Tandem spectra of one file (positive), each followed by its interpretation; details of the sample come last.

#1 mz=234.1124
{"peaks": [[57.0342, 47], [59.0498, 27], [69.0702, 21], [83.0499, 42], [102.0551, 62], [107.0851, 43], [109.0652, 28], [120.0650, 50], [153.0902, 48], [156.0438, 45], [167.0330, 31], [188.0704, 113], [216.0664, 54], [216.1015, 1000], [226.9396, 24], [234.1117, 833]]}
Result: Likely formula C13H15NO3 ([M+H]+, ion C13H16NO3+). Confidence 0.75. It comes off at 0.9 min.
Peaks:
- 57.0342 = C3H5O+
- 83.0499 = C5H7O+
- 102.0551 = C4H8NO2+
- 107.0851 = C8H11+
- 120.0650 = C4H10NO3+
- 188.0704 = C11H10NO2+ (C2H6O lost)
- 216.1015 = C13H14NO2+ (H2O lost)
- 234.1117 = C13H16NO3+ (precursor)

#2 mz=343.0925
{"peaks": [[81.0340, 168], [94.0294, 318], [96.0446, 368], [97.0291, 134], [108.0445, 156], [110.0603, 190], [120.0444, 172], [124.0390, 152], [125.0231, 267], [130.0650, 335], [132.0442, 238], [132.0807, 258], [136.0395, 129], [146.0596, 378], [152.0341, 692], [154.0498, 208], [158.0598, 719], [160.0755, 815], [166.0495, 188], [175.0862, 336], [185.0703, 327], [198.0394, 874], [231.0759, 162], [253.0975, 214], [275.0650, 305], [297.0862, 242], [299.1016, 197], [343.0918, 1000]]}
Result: Likely formula C17H14N2O6 ([M+H]+, ion C17H15N2O6+). Confidence 0.82. It comes off at 0.9 min.
Peaks:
- 81.0340 = C5H5O+
- 94.0294 = C5H4NO+
- 96.0446 = C5H6NO+
- 97.0291 = C5H5O2+
- 108.0445 = C6H6NO+
- 110.0603 = C6H8NO+
- 120.0444 = C7H6NO+
- 124.0390 = C6H6NO2+
- 125.0231 = C6H5O3+
- 130.0650 = C9H8N+
- 132.0442 = C8H6NO+
- 132.0807 = C9H10N+
- 136.0395 = C7H6NO2+
- 146.0596 = C9H8NO+
- 152.0341 = C7H6NO3+
- 154.0498 = C7H8NO3+
- 158.0598 = C10H8NO+
- 160.0755 = C10H10NO+
- 166.0495 = C8H8NO3+
- 175.0862 = C10H11N2O+
- 185.0703 = C11H9N2O+
- 198.0394 = C8H8NO5+
- 231.0759 = C12H11N2O3+
- 253.0975 = C15H13N2O2+ (C2H2O4 lost)
- 297.0862 = C16H13N2O4+ (CH2O2 lost)
- 343.0918 = C17H15N2O6+ (precursor)

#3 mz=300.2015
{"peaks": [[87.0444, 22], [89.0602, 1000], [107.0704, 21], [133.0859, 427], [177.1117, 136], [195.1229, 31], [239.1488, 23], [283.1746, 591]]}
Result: Best structure, with high confidence: Hexaethylene glycol, OCCOCCOCCOCCOCCOCCO (C12H26O7, [M+NH4]+). Class: Organooxygen compounds. Confidence 0.95. It comes off at 0.9 min.
Ranked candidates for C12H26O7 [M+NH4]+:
- Hexaethylene glycol, OCCOCCOCCOCCOCCOCCO: 0.95
- something else: 0.05
Peaks:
- 89.0602 = C4H9O2+ from *CCOCCO
- 133.0859 = C6H13O3+ from *CCOCCOCCO
- 283.1746 = C12H27O7+ (NH3 lost)

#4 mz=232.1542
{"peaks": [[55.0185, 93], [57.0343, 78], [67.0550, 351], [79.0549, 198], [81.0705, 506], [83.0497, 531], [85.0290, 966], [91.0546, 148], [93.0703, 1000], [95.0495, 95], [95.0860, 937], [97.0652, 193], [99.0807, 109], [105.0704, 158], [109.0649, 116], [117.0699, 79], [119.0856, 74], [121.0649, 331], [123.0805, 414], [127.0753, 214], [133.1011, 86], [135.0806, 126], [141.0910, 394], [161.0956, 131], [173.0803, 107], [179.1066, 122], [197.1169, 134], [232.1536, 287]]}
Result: acylcarnitine; CAR 4:0; C11H21NO4; [M+H]+. It comes off at 0.8 min.
Peaks:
- 55.0185 = C3H3O+
- 57.0343 = C3H5O+
- 67.0550 = C5H7+
- 79.0549 = C6H7+
- 81.0705 = C6H9+
- 83.0497 = C5H7O+
- 85.0290 = C4H5O2+
- 91.0546 = C7H7+
- 93.0703 = C7H9+
- 95.0495 = C6H7O+
- 95.0860 = C7H11+
- 97.0652 = C6H9O+
- 99.0807 = C6H11O+
- 105.0704 = C8H9+
- 109.0649 = C7H9O+
- 117.0699 = C9H9+
- 119.0856 = C9H11+
- 121.0649 = C8H9O+
- 123.0805 = C8H11O+
- 127.0753 = C7H11O2+
- 133.1011 = C10H13+ (CH9NO4 lost)
- 135.0806 = C9H11O+ (C2H11NO3 lost)
- 141.0910 = C8H13O2+ (C3H9NO2 lost)
- 161.0956 = C11H13O+ (H9NO3 lost)
- 173.0803 = C8H13O4+ (C3H9N lost)
- 179.1066 = C11H15O2+ (2 H2O + NH3 lost)
- 197.1169 = C11H17O3+ (H2O + NH3 lost)
- 232.1536 = C11H22NO4+ (precursor)

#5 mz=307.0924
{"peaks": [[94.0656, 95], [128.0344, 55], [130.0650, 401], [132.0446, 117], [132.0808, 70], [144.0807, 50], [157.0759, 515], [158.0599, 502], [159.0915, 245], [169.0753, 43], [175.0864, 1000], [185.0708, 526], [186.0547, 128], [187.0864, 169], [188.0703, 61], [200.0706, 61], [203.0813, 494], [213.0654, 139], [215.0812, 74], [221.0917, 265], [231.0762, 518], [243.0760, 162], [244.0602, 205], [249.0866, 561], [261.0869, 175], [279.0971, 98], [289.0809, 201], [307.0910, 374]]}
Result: Likely formula C14H14N2O6 ([M+H]+, ion C14H15N2O6+). Confidence 0.83. It comes off at 0.9 min.
Peaks:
- 94.0656 = C6H8N+
- 128.0344 = C5H6NO3+
- 130.0650 = C9H8N+
- 132.0446 = C8H6NO+
- 132.0808 = C9H10N+
- 144.0807 = C10H10N+
- 157.0759 = C10H9N2+
- 158.0599 = C10H8NO+
- 159.0915 = C10H11N2+
- 175.0864 = C10H11N2O+
- 185.0708 = C11H9N2O+
- 186.0547 = C11H8NO2+
- 187.0864 = C11H11N2O+
- 188.0703 = C11H10NO2+
- 200.0706 = C12H10NO2+
- 203.0813 = C11H11N2O2+
- 213.0654 = C12H9N2O2+ (C2H6O4 lost)
- 215.0812 = C12H11N2O2+ (C2H4O4 lost)
- 221.0917 = C11H13N2O3+ (C3H2O3 lost)
- 231.0762 = C12H11N2O3+ (C2H4O3 lost)
- 243.0760 = C13H11N2O3+ (CH2O2 + H2O lost)
- 244.0602 = C13H10NO4+ (CH5NO2 lost)
- 249.0866 = C12H13N2O4+ (C2H2O2 lost)
- 261.0869 = C13H13N2O4+ (CH2O2 lost)
- 279.0971 = C13H15N2O5+ (CO lost)
- 289.0809 = C14H13N2O5+ (H2O lost)
- 307.0910 = C14H15N2O6+ (precursor)

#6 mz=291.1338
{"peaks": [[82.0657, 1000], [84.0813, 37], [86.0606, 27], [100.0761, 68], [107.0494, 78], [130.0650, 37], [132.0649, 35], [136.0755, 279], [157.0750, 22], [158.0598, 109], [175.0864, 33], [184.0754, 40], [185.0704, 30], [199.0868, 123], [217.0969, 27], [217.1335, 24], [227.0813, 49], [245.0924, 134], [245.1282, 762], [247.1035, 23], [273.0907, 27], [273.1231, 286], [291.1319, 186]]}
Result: Likely formula C15H18N2O4 ([M+H]+, ion C15H19N2O4+). Class: Carboxylic acids and derivatives. Confidence 0.95. It comes off at 0.8 min.
Peaks:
- 82.0657 = C5H8N+
- 100.0761 = C5H10NO+
- 107.0494 = C7H7O+
- 136.0755 = C8H10NO+
- 158.0598 = C10H8NO+
- 199.0868 = C12H11N2O+ (C3H8O3 lost)
- 227.0813 = C13H11N2O2+ (C2H8O2 lost)
- 245.0924 = C13H13N2O3+ (C2H6O lost)
- 245.1282 = C14H17N2O2+ (CH2O2 lost)
- 273.1231 = C15H17N2O3+ (H2O lost)
- 291.1319 = C15H19N2O4+ (precursor)

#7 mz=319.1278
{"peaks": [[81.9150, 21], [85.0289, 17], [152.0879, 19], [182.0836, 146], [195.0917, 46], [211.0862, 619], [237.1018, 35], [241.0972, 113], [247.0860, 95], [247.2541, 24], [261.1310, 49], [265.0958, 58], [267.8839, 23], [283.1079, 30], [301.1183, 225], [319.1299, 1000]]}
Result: Likely formula C16H18N2O5 ([M+H]+, ion C16H19N2O5+). Confidence 0.99. It comes off at 0.9 min.
Ranked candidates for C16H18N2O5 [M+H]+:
- 1-(1H-perimidin-2-yl)pentane-1,2,3,4,5-pentol, OCC(O)C(O)C(O)C(O)C1=Nc2cccc3cccc(c23)N1: 0.16
- 1-(9H-pyrido[3,4-b]indol-1-yl)pentane-1,2,3,4,5-pentol, OCC(O)C(O)C(O)C(O)c1nccc2c1[nH]c1ccccc12 (in silico): 0.13
- 1-(1H-benzo[f]benzimidazol-2-yl)pentane-1,2,3,4,5-pentol, OCC(O)C(O)C(O)C(O)c1nc2cc3ccccc3cc2[nH]1: 0.13
- OCc1cc2c([nH]c3ccccc32)c(C(O)C(O)C(O)CO)n1: 0.06
- something else: 0.52
Peaks:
- 182.0836 = C12H10N2+•
- 195.0917 = C13H11N2+
- 211.0862 = C13H11N2O+
- 237.1018 = C15H13N2O+ (CH6O4 lost)
- 241.0972 = C14H13N2O2+ (C2H6O3 lost)
- 247.0860 = C16H11N2O+ (H8O4 lost)
- 283.1079 = C16H15N2O3+ (2 H2O lost)
- 301.1183 = C16H17N2O4+ (H2O lost)
- 319.1299 = C16H19N2O5+ (precursor)

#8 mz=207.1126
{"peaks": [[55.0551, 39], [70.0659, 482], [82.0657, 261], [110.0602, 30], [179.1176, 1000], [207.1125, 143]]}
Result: Composition C11H15N2O2+; not identified further. Class: Carboxylic acids and derivatives. Confidence 1.00. It comes off at 0.9 min.
Peaks:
- 70.0659 = C4H8N+
- 82.0657 = C5H8N+
- 179.1176 = C10H15N2O+ (CO lost)
- 207.1125 = C11H15N2O2+ (precursor)

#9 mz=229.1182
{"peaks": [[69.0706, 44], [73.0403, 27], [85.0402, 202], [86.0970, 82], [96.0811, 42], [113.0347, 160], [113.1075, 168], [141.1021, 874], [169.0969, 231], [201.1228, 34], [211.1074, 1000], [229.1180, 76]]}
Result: Likely formula C10H16N2O4 ([M+H]+, ion C10H17N2O4+). Class: Carboxylic acids and derivatives. Confidence 0.96. It comes off at 0.8 min.
Ranked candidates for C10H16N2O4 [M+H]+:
- CC(C)CC1NC(=O)C(CC(=O)O)NC1=O: 0.17
- 2-(5-butan-2-yl-3,6-dioxopiperazin-2-yl)acetic acid, CCC(C)C1NC(=O)C(CC(=O)O)NC1=O (in silico): 0.04
- something else: 0.79
Peaks:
- 69.0706 = C5H9+
- 85.0402 = C3H5N2O+
- 86.0970 = C5H12N+
- 96.0811 = C6H10N+
- 113.0347 = C4H5N2O2+
- 113.1075 = C6H13N2+
- 141.1021 = C7H13N2O+ (C3H4O3 lost)
- 169.0969 = C8H13N2O2+ (C2H4O2 lost)
- 211.1074 = C10H15N2O3+ (H2O lost)
- 229.1180 = C10H17N2O4+ (precursor)

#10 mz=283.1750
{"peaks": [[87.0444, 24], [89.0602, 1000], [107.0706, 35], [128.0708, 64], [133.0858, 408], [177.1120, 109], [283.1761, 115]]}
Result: C12H26O7, seen as [M+H]+. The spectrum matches Hexaethylene glycol, OCCOCCOCCOCCOCCOCCO (MSI level 2). Isomers are not excluded. (Organic oxygen compounds > Organooxygen compounds). It comes off at 0.9 min.
Peaks:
- 87.0444 = C4H7O2+
- 89.0602 = C4H9O2+ from *CCOCCO
- 133.0858 = C6H13O3+ from *CCOCCOCCO
- 177.1120 = C8H17O4+ from *CCOCCOCCOCCO
- 283.1761 = C12H27O7+ (precursor)

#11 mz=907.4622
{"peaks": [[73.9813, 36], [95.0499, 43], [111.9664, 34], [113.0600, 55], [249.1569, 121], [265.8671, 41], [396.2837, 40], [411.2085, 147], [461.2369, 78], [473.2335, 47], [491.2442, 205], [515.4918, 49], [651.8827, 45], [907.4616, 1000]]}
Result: No confident match or formula. It comes off at 0.9 min.

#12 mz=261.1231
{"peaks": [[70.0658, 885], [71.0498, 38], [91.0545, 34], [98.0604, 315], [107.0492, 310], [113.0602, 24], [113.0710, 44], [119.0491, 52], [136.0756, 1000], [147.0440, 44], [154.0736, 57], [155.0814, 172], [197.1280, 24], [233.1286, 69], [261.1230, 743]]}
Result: Putatively cyclo(tyrosyl-prolyl) (C14H16N2O3, [M+H]+): O=C1C(Cc2ccc(O)cc2)N=C(O)C2CCCN12 Isomers are not excluded. Class: Organic acids and derivatives > Carboxylic acids and derivatives. It comes off at 0.9 min.
Peaks:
- 70.0658 = C4H8N+ pyrrolinium (proline/pyrrolidine immonium)
- 98.0604 = C5H8NO+
- 107.0492 = C7H7O+ hydroxybenzyl
- 113.0710 = C5H9N2O+
- 119.0491 = C8H7O+
- 136.0756 = C8H10NO+ tyrosine immonium
- 147.0440 = C9H7O2+
- 155.0814 = C7H11N2O2+ from *C1N=C(O)C2CCCN2C1=O
- 233.1286 = C13H17N2O2+ (CO lost)
- 261.1230 = C14H17N2O3+ (precursor)

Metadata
Source: Solanum tuberosum
Mass spectrometer: Orbitrap
This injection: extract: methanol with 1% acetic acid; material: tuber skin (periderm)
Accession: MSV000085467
